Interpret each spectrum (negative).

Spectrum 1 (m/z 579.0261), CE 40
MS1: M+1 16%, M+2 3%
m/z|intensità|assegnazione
78.9582|1000|O3P-
96.9681|245|H2O4P-
111.0185|316|C4H3N2O2-
158.9249|698|
166.8596|90|
254.9908|213|
272.9577|174|
323.0277|274|C7H17O10P2-
402.9942|624|
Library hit: Uridine 5'-diphosphoglucuronic acid; C15H22N2O18P2; [M-H]-; O=C(O)C1OC(OP(=O)(O)OP(=O)(O)OCC2OC(n3ccc(=O)[nH]c3=O)C(O)C2O)C(O)C(O)C1O. Isomers are not excluded. It comes off at 156 s.

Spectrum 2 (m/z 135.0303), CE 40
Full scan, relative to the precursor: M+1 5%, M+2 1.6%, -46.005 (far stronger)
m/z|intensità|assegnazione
65.0126|28|
76.9047|21|
92.0242|793|C4H2N3- loss of HNCO
93.0282|35|
135.0300|1000|C5H3N4O- (precursor)
Composition C5H3N4O-; not identified further. (p = 1.00). It comes off at 159 s.

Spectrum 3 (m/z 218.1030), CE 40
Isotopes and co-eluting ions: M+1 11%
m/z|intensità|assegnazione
71.0128|155|C3H3O2-
71.0491|154|C4H7O- (*C(C)(C)CO)
88.0393|1000|C3H6NO2-
127.8691|853|
128.8766|158|
129.8669|252|
146.0813|570|C6H12NO3- (*NC(=O)C(O)C(C)(C)CO)
150.9462|100|
159.8601|143|
218.1029|527|C9H16NO5- (precursor)
pantothenic acid, CC(C)(CO)C(O)C(=O)NCCC(=O)O; C9H17NO5, [M-H]-. No standard was run. Class: Organooxygen compounds. (p = 0.94). It comes off at 159 s.
Ranked candidates for C9H17NO5 [M-H]-: pantothenic acid, CC(C)(CO)C(O)C(=O)NCCC(=O)O (94%); not listed (6%)

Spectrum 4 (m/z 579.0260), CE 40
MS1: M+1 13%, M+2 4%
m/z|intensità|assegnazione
78.9580|1000|O3P-
96.9683|246|H2O4P-
111.0188|384|C4H3N2O2-
158.9252|862|
211.0020|98|
254.9914|190|
272.9575|151|
323.0266|383|
402.9941|687|
579.0265|495|C15H21N2O18P2- (precursor)
[M-H]- of Uridine 5'-diphosphoglucuronic acid (C15H22N2O18P2); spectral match. C1(O)C(O)C(OP(=O)(O)OP(=O)(O)OCC2OC(n3ccc(=O)[nH]c3=O)C(O)C2O)OC(C(=O)O)C1O Regioisomers cannot be ruled out by MS2. It comes off at 159 s.

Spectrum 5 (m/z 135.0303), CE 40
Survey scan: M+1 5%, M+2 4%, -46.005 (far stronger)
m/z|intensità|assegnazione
65.0136|31|
92.0244|795|C4H2N3- loss of HNCO
92.9190|31|
133.0148|33|
135.0300|1000|C5H3N4O- (precursor)
Composition C5H3N4O-; not identified further. (p = 1.00). It comes off at 162 s.

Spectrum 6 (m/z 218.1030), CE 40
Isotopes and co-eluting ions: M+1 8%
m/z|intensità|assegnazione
71.0127|118|C3H3O2-
71.0489|148|C4H7O- (*C(C)(C)CO)
88.0394|1000|C3H6NO2-
127.8693|765|
129.8663|184|
146.0813|556|C6H12NO3- (*NC(=O)C(O)C(C)(C)CO)
159.8588|103|
201.8349|90|
211.9987|112|
218.1034|447|C9H16NO5- (precursor)
pantothenic acid, CC(C)(CO)C(O)C(=O)NCCC(=O)O; C9H17NO5, [M-H]-. No standard was run. (p = 0.94). It comes off at 163 s.
Ranked candidates for C9H17NO5 [M-H]-: pantothenic acid, CC(C)(CO)C(O)C(=O)NCCC(=O)O (94%); not listed (6%)

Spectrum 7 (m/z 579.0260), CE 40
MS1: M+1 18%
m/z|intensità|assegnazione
78.9579|1000|O3P-
96.9683|151|H2O4P-
111.0185|381|C4H3N2O2-
158.9245|849|
254.9923|267|
272.9569|155|
323.0281|391|C7H17O10P2-
402.9944|626|C14H13O10P2-
579.0332|489|
Putatively Uridine 5'-diphosphoglucuronic acid (C15H22N2O18P2, [M-H]-): C(OP(=O)(O)OP(=O)(O)OC1OC(C(=O)O)C(O)C(O)C1O)C1OC(n2ccc(=O)[nH]c2=O)C(O)C1O A positional isomer or stereoisomer could give the same spectrum. It comes off at 163 s.

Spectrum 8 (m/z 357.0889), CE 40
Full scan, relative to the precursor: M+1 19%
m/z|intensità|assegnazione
56.9505|51|
78.9581|1000|O3P-
96.9687|398|H2O4P-
253.9763|70|
254.2378|60|
357.0884|850|C11H22N2O7PS- (precursor)
C11H22N2O7PS-; most likely C11H23N2O7PS as [M-H]-. No structure assigned. (p = 0.91). It comes off at 163 s.
Ranked candidates for C11H23N2O7PS [M-H]-: Phosphopantetheine, CC(C)(COP(=O)(O)O)C(O)C(=O)NCCC(=O)NCCS (50%); CC(C)(CO)C(OP(=O)(O)O)C(=O)NCCC(=O)NCCS (8%); not listed (42%)

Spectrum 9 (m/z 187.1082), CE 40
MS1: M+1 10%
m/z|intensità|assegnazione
73.0399|200|C2H5N2O-
125.8723|515|
130.0863|815|C6H12NO2- loss of C2H3NO
138.8853|76|
141.8672|729|
143.1171|437|C7H15N2O- loss of CO2
143.8636|113|
182.7785|86|
187.1080|1000|C8H15N2O3- (precursor)
C8H15N2O3-; most likely C8H16N2O3 as [M-H]-. No structure assigned. Class: Carboxylic acids and derivatives. (p = 0.98). It comes off at 165 s.
Ranked candidates for C8H16N2O3 [M-H]-: Gly-Leu, CC(C)CC(NC(=O)CN)C(=O)O (38%); Gly-Ile, CCC(C)C(NC(=O)CN)C(=O)O (4%); not listed (58%)

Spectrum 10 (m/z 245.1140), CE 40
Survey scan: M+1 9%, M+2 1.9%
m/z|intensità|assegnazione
109.0158|66|
113.0347|171|C4H5N2O2-
126.0427|48|
130.0862|1000|C6H12NO2-
130.1077|65|
140.0713|112|C7H10NO2-
183.1138|172|
210.0768|182|
227.1031|563|
228.1047|48|
C10H17N2O5-; most likely C10H18N2O5 as [M-H]-. No structure assigned. (p = 1.00). It comes off at 165 s.
Ranked candidates for C10H18N2O5 [M-H]-: aspartylleucine, CC(C)CC(NC(=O)C(N)CC(=O)O)C(=O)O (16%); Asp-Ile, CCC(C)C(NC(=O)C(N)CC(=O)O)C(=O)O (14%); not listed (70%)

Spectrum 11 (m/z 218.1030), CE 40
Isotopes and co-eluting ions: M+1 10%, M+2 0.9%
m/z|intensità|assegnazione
71.0130|99|C3H3O2-
71.0490|160|C4H7O- (*C(C)(C)CO)
88.0393|1000|C3H6NO2-
99.0435|61|C5H7O2-
127.8692|257|
129.8660|58|
146.0814|591|C6H12NO3- (*NC(=O)C(O)C(C)(C)CO)
147.0842|47|
159.8589|37|
218.1031|532|C9H16NO5- (precursor)
pantothenic acid, C9H17NO5, [M-H]-, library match (level 2). SMILES CC(C)(CO)C(O)C(=O)NCCC(=O)O Regioisomers cannot be ruled out by MS2. It comes off at 166 s.

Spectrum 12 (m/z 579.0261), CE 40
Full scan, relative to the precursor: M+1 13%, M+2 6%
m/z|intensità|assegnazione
78.9579|1000|O3P-
96.9685|187|H2O4P-
110.0352|76|
111.0191|431|C4H3N2O2-
148.8398|60|
158.9248|575|
254.9886|108|
323.0274|266|
402.9964|491|
579.0251|328|C15H21N2O18P2- (precursor)
[M-H]-, C15H22N2O18P2, O=C(O)C1OC(OP(=O)(O)OP(=O)(O)OCC2OC(n3ccc(=O)[nH]c3=O)C(O)C2O)C(O)C(O)C1O, Uridine 5'-diphosphoglucuronic acid [level 2] A positional isomer or stereoisomer could give the same spectrum. It comes off at 166 s.

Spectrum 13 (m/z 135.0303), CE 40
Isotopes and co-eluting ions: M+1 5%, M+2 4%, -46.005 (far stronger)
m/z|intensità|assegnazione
65.0136|41|C3HN2- loss of C2H2N2O
78.0522|33|
92.0243|718|C4H2N3- loss of HNCO
93.0327|35|
99.9251|28|
135.0298|1000|C5H3N4O- (precursor)
Composition C5H3N4O-; not identified further. (p = 1.00). It comes off at 168 s.

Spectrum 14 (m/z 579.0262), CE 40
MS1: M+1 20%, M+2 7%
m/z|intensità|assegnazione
78.9579|1000|O3P-
96.9683|217|H2O4P-
111.0192|545|C4H3N2O2-
158.9244|575|
254.9924|136|
272.9566|81|
303.0979|87|
323.0294|289|C14H12O7P-
402.9972|611|
C15H22N2O18P2, seen as [M-H]-. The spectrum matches Uridine 5'-diphosphoglucuronic acid, OP(=O)(OC1OC(C(=O)O)C(O)C(O)C1O)OP(=O)(O)OCC1OC(n2ccc(=O)[nH]c2=O)C(O)C1O (MSI level 2). No standard was run, so an isomer is possible. It comes off at 169 s.

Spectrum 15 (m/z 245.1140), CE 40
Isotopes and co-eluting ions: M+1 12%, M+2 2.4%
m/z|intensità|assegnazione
109.0157|72|
113.0345|183|C4H5N2O2-
130.0864|1000|C6H12NO2-
131.0893|72|
140.0706|151|C7H10NO2-
156.1022|67|C8H14NO2- loss of C2H3NO3
183.1116|117|
210.0745|192|
227.0557|77|
227.1029|614|C10H15N2O4- loss of H2O
C10H17N2O5-; most likely C10H18N2O5 as [M-H]-. No structure assigned. (p = 0.99). It comes off at 172 s.
Ranked candidates for C10H18N2O5 [M-H]-: aspartylleucine, CC(C)CC(NC(=O)C(N)CC(=O)O)C(=O)O (16%); Asp-Ile, CCC(C)C(NC(=O)C(N)CC(=O)O)C(=O)O (14%); not listed (70%)

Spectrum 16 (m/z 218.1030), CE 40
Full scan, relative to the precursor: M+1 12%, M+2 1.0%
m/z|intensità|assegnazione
71.0126|85|C3H3O2-
71.0492|130|C4H7O- (*C(C)(C)CO)
88.0393|1000|C3H6NO2-
127.8692|465|
128.8761|63|
129.8662|91|
146.0813|529|C6H12NO3- (*NC(=O)C(O)C(C)(C)CO)
150.9466|58|
159.8589|105|
218.1029|532|C9H16NO5- (precursor)
pantothenic acid, CC(C)(CO)C(O)C(=O)NCCC(=O)O; C9H17NO5, [M-H]-. No standard was run. (p = 0.95). It comes off at 172 s.
Ranked candidates for C9H17NO5 [M-H]-: pantothenic acid, CC(C)(CO)C(O)C(=O)NCCC(=O)O (95%); not listed (5%)

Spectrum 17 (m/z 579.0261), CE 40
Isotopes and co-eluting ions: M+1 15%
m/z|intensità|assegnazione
78.9580|1000|O3P-
85.9429|77|
96.9679|209|
111.0189|382|C4H3N2O2-
158.9248|878|
254.9899|148|C6H8O9P-
272.9564|122|
323.0284|341|C7H17O10P2-
402.9939|632|
579.0257|540|C15H21N2O18P2- (precursor)
Level 2: Uridine 5'-diphosphoglucuronic acid | C15H22N2O18P2 | [M-H]- | O=C(O)C1OC(OP(=O)(O)OP(=O)(O)OCC2OC(n3ccc(=O)[nH]c3=O)C(O)C2O)C(O)C(O)C1O Stereochemistry is not determined. It comes off at 173 s.

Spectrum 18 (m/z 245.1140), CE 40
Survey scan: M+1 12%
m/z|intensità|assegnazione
53.9772|83|
113.0356|127|C4H5N2O2-
130.0863|1000|C6H12NO2-
130.8881|242|
140.0712|140|C7H10NO2-
183.1125|104|C9H15N2O2- loss of CH2O3
227.1015|474|C10H15N2O4- loss of H2O
C10H17N2O5-; most likely C10H18N2O5 as [M-H]-. No structure assigned. (p = 0.97). It comes off at 175 s.
Ranked candidates for C10H18N2O5 [M-H]-: aspartylleucine, CC(C)CC(NC(=O)C(N)CC(=O)O)C(=O)O (16%); Asp-Ile, CCC(C)C(NC(=O)C(N)CC(=O)O)C(=O)O (14%); not listed (70%)

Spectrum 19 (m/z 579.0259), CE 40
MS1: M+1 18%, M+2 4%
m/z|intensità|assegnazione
78.9581|1000|O3P-
96.9685|246|H2O4P-
111.0189|311|C4H3N2O2-
158.9249|729|
254.9890|205|C6H8O9P-
272.9579|120|
304.3381|85|
323.0285|290|C7H17O10P2-
402.9957|618|
562.2183|93|
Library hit: Uridine 5'-diphosphoglucuronic acid; C15H22N2O18P2; [M-H]-; O1C(OP(=O)(O)OP(=O)(O)OCC2OC(n3ccc(=O)[nH]c3=O)C(O)C2O)C(O)C(O)C(O)C1C(=O)O. Isomers are not excluded. It comes off at 176 s.

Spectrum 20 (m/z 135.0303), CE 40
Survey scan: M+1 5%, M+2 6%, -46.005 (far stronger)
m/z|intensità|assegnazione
92.0243|659|C4H2N3- loss of HNCO
99.9244|48|
135.0300|1000|C5H3N4O- (precursor)
Composition C5H3N4O-; not identified further. (p = 0.92). It comes off at 177 s.

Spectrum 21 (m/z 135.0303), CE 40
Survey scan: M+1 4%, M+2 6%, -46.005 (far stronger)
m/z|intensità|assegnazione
65.0137|34|C3HN2- loss of C2H2N2O
84.9643|30|
92.0244|799|C4H2N3- loss of HNCO
93.0292|35|
99.9240|48|
135.0301|1000|C5H3N4O- (precursor)
Composition C5H3N4O-; not identified further. (p = 1.00). It comes off at 180 s.

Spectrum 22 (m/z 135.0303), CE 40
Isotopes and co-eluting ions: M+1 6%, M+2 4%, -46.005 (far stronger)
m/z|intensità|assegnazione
92.0243|737|C4H2N3- loss of HNCO
99.9245|75|
135.0300|1000|C5H3N4O- (precursor)
Composition C5H3N4O-; not identified further. (p = 0.92). It comes off at 184 s.

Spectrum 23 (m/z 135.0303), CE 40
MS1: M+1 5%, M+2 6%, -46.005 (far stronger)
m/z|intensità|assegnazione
92.0245|781|C4H2N3- loss of HNCO
99.9248|77|
135.0300|1000|C5H3N4O- (precursor)
Composition C5H3N4O-; not identified further. (p = 0.92). It comes off at 187 s.

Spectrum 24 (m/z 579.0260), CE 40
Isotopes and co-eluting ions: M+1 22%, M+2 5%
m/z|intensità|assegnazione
78.9578|1000|O3P-
96.9687|168|H2O4P-
111.0190|330|C4H3N2O2-
158.9241|736|
254.9911|199|
303.0817|268|
305.0204|90|C14H10O6P-
323.0287|338|C7H17O10P2-
402.9978|475|
579.0218|424|C15H21N2O18P2- (precursor)
C15H22N2O18P2, seen as [M-H]-. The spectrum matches Uridine 5'-diphosphoglucuronic acid, C1(OP(=O)(O)OP(=O)(O)OCC2OC(n3ccc(=O)[nH]c3=O)C(O)C2O)OC(C(=O)O)C(O)C(O)C1O (MSI level 2). Stereochemistry is not determined. It comes off at 189 s.

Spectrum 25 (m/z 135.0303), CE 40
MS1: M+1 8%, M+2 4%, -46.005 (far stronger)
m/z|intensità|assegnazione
92.0243|642|C4H2N3- loss of HNCO
99.9256|61|
133.0141|40|
135.0298|1000|C5H3N4O- (precursor)
Composition C5H3N4O-; not identified further. (p = 0.92). It comes off at 190 s.

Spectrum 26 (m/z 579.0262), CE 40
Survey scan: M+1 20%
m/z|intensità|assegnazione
78.9582|1000|O3P-
96.9685|260|H2O4P-
111.0188|392|C4H3N2O2-
158.9252|793|
254.9904|155|C6H8O9P-
272.9567|128|
323.0281|329|C7H17O10P2-
402.9914|566|C9H13N2O12P2-
452.3375|103|
481.9720|110|
C15H22N2O18P2, seen as [M-H]-. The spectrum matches Uridine 5'-diphosphoglucuronic acid, C(OP(=O)(O)OP(=O)(O)OC1OC(C(=O)O)C(O)C(O)C1O)C1OC(n2ccc(=O)[nH]c2=O)C(O)C1O (MSI level 2). Regioisomers cannot be ruled out by MS2. It comes off at 192 s.

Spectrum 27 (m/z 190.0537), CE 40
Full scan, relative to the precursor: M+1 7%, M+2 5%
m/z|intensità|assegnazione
84.0444|225|C4H6NO-
98.0604|148|C5H8NO- loss of C2H4O2S
112.0388|117|C5H6NO2- loss of C2H6OS
142.0500|841|C6H8NO3- loss of CH4S
143.0531|52|
143.8641|91|
148.0430|1000|C5H10NO2S- loss of C2H2O
148.0700|45|
149.0458|63|
190.0537|748|C7H12NO3S- (precursor)
[M-H]-, C7H13NO3S, CSCCC(NC(C)=O)C(=O)O, N-acetyl-dl-methionine [level 2]. It comes off at 194 s.

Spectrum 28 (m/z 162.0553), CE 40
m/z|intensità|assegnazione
72.0080|28|C2H2NO2- loss of C7H6
116.0494|277|C8H6N- loss of CH2O2
117.0528|35|
117.9273|41|
118.0652|228|C8H8N- loss of CO2
143.8654|21|
147.0439|78|
162.0553|1000|C9H8NO2- (precursor)
Composition C9H8NO2-; not identified further. May be an in-source fragment. (p = 0.92). It comes off at 195 s.

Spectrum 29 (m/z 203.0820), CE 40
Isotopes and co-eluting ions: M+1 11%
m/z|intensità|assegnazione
72.0080|137|C2H2NO2-
74.0237|246|C2H4NO2- glycinate
116.0496|751|C8H6N- (*c1c[nH]c2ccccc12)
117.0530|59|
142.0651|243|C10H8N- loss of CH3NO2
143.0683|23|
159.0918|190|C10H11N2- loss of CO2
160.0945|33|
186.0540|48|C11H8NO2- loss of NH3
203.0820|1000|C11H11N2O2- (precursor)
Neutral formula C11H12N2O2 ([M-H]-); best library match Tryptophan, SMILES NC(Cc1c[nH]c2ccccc12)C(=O)O. It comes off at 196 s.

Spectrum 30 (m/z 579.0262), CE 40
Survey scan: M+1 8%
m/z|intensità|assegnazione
78.9579|1000|O3P-
96.9686|252|H2O4P-
111.0191|329|C4H3N2O2-
158.9247|762|
254.9935|262|
272.9552|176|
305.0179|113|C7H15O9P2-
323.0285|423|C7H17O10P2-
402.9967|626|
579.0318|485|
Level 2: Uridine 5'-diphosphoglucuronic acid | C15H22N2O18P2 | [M-H]- | O=C(O)C1OC(OP(=O)(O)OP(=O)(O)OCC2OC(n3ccc(=O)[nH]c3=O)C(O)C2O)C(O)C(O)C1O No standard was run, so an isomer is possible. It comes off at 196 s.

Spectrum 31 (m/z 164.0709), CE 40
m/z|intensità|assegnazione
61.9874|96|
72.0079|269|C2H2NO2- loss of C7H8
119.0484|97|C8H7O- loss of CH3NO
121.0281|79|C7H5O2- loss of C2H5N
121.0645|83|C8H9O- loss of HNCO
136.9320|133|
147.0439|1000|C9H7O2- loss of NH3
164.0711|655|C9H10NO2- (precursor)
Composition C9H10NO2-; not identified further. Class: Carboxylic acids and derivatives. (p = 1.00). It comes off at 197 s.

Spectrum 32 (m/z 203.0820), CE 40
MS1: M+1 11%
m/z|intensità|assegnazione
72.0077|163|C2H2NO2-
74.0237|300|C2H4NO2- glycinate
116.0496|875|C8H6N- (*c1c[nH]c2ccccc12)
117.0525|60|
129.0026|106|
142.0655|230|C10H8N- loss of CH3NO2
156.9979|111|
159.0918|200|C10H11N2- loss of CO2
186.0531|53|
203.0818|1000|C11H11N2O2- (precursor)
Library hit: Tryptophan; C11H12N2O2; [M-H]-; NC(Cc1c[nH]c2ccccc12)C(=O)O. It comes off at 199 s.

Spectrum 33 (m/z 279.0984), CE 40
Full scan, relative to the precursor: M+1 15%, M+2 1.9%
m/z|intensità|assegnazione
113.0342|208|C4H5N2O2-
125.8719|113|
126.0421|346|C5H6N2O2-•
147.0434|308|C9H7O2- (*C(Cc1ccccc1)C(=O)O)
148.0764|113|C9H10NO-
164.0705|1000|C9H10NO2- (*NC(Cc1ccccc1)C(=O)O)
175.0871|137|C10H11N2O-
217.0963|231|C12H13N2O2- loss of CH2O3
244.0601|159|C13H10NO4- loss of H2O + NH3
261.0886|671|
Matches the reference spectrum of Asp-Phe. Formula C13H16N2O5, ion [M-H]-, structure OC(=O)CC(N)C(=O)NC(Cc1ccccc1)C(=O)O. It comes off at 200 s.

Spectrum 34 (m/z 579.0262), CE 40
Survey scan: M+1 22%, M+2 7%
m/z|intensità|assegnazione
78.9580|1000|O3P-
96.9685|189|H2O4P-
111.0190|314|C4H3N2O2-
158.9243|717|
254.9929|200|
272.7415|86|
287.8062|89|
312.0163|88|
323.0279|297|C7H17O10P2-
402.9939|604|
Uridine 5'-diphosphoglucuronic acid, C15H22N2O18P2, [M-H]-, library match (level 2). SMILES O=C(O)C1OC(OP(=O)(O)OP(=O)(O)OCC2OC(n3ccc(=O)[nH]c3=O)C(O)C2O)C(O)C(O)C1O Stereochemistry is not determined. It comes off at 200 s.

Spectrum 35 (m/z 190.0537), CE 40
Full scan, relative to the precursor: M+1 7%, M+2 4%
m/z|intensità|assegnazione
84.0443|207|C4H6NO-
98.0604|178|C5H8NO- loss of C2H4O2S
102.9482|78|
112.0396|96|C5H6NO2- loss of C2H6OS
127.8702|72|
142.0500|771|C6H8NO3- loss of CH4S
143.8644|221|
144.8656|79|
148.0428|1000|C5H10NO2S- loss of C2H2O
190.0540|689|C7H12NO3S- (precursor)
[M-H]- of N-acetyl-dl-methionine (C7H13NO3S); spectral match. CSCCC(NC(C)=O)C(=O)O Stereochemistry is not determined. It comes off at 200 s.

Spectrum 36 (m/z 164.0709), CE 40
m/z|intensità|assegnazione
61.9871|307|
72.0083|148|C2H2NO2- loss of C7H8
116.9277|99|
125.8734|87|
127.8695|107|
134.8945|100|
136.9331|428|
137.9436|300|
147.0441|1000|C9H7O2- loss of NH3
164.0713|537|C9H10NO2- (precursor)
Composition C9H10NO2-; not identified further. Class: Carboxylic acids and derivatives. (p = 0.96). It comes off at 200 s.

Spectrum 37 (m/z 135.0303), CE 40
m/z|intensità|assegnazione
92.0243|782|C4H2N3- loss of HNCO
99.9244|124|
135.0299|1000|C5H3N4O- (precursor)
Composition C5H3N4O-; not identified further. (p = 0.92). It comes off at 203 s.

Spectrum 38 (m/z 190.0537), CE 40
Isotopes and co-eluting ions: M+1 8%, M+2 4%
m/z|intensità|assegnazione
61.9872|162|
84.0444|263|C4H6NO-
98.0596|255|C5H8NO- loss of C2H4O2S
102.9473|218|
127.8690|223|
142.0500|964|C6H8NO3- loss of CH4S
143.8640|658|
144.8663|202|
148.0429|1000|C5H10NO2S- loss of C2H2O
190.0542|734|C7H12NO3S- (precursor)
Composition C7H12NO3S-; not identified further. (p = 0.99). It comes off at 203 s.

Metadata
Sample origin: Homo sapiens
Acquired on: Thermo Orbitrap Exploris 120
Sample: method: negative ion mode, C18; material: whole blood; chromatography: Reversed phase; ACQUITY UPLC BEH C18 (100 x 2.1mm,1.7um)
Study: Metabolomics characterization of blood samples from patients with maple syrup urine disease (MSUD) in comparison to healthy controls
